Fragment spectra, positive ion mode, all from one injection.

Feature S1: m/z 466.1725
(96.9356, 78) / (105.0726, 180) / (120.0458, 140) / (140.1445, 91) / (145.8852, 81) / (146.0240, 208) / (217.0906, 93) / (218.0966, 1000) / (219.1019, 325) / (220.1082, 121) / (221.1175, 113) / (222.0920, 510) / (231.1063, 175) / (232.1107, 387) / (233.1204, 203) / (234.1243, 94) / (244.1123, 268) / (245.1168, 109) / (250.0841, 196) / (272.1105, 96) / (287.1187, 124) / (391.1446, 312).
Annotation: C28H24N3O4+; most likely C28H23N3O4 as [M+H]+. No structure assigned. (p = 0.95). RT = 5.9 min.
Peaks: 391.1446: C26H19N2O2+ (loss of C2H5NO2) | 287.1187: C19H15N2O+ | 272.1105: C19H14NO+ | 244.1123: C18H14N+ | 222.0920: C15H12NO+ | 220.1082: C11H14N3O2+ | 218.0966: C16H12N+ | 120.0458: C7H6NO+

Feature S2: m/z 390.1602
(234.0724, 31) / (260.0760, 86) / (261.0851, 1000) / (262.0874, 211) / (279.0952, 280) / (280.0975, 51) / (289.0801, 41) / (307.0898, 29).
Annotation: Composition C23H21FN3O2+; not identified further. Class: Harmala alkaloids. (p = 1.00). RT = 5.6 min.
Peaks: 289.0801: C18H10FN2O+ | 261.0851: C17H10FN2+

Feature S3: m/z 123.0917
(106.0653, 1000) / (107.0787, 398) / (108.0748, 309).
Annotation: C7H11N2+; most likely C7H10N2 as [M+H]+. No structure assigned. (p = 0.98). RT = 9.3 min.
Candidates for C7H10N2 [M+H]+, with the chance of each: 0.36 2-(2-Aminoethyl)pyridine, NCCc1ccccn1 | 0.13 2,6-diaminotoluene, Cc1c(N)cccc1N | 0.04 2-pyridin-4-ylethanamine, NCCc1ccncc1 | 0.47 other
Peaks: 106.0653: C7H8N+ (loss of NH3)

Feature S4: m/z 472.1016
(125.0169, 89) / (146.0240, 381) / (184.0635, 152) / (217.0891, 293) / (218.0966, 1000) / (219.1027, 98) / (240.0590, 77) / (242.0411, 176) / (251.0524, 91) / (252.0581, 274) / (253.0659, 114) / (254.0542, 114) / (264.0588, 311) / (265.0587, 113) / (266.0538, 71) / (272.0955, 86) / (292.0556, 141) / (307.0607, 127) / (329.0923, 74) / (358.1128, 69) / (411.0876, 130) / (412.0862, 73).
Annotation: C26H19ClN3O4+; most likely C26H18ClN3O4 as [M+H]+. No structure assigned. (p = 0.91). RT = 5.4 min.
Candidates for C26H18ClN3O4 [M+H]+, with the chance of each: 0.52 O=C(O)c1ccccc1N1C(=O)C2Cc3c([nH]c4ccccc34)C(c3cccc(Cl)c3)N2C1=O | 0.48 other
Peaks: 412.0862: C24H15ClN3O2+ (loss of C2H4O2) | 411.0876: C25H16ClN2O2+ (loss of CH3NO2) | 358.1128: C22H17ClN3+ | 329.0923: C20H13N2O3+ | 292.0556: C18H11ClNO+ | 266.0538: C14H8N3O3+ | 265.0587: C15H9N2O3+ | 254.0542: C13H8N3O3+ | 125.0169: C7H6Cl+

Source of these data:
Instrument: maXis
Study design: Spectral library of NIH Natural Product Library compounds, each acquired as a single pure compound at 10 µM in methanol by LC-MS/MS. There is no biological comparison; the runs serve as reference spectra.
Material: natural product library compound MLS001160036
Method: Bruker maXis qTOF, positive ESI, C18 reversed phase LC-MS/MS
Run type: standard
Dataset: NIH Natural Products Library
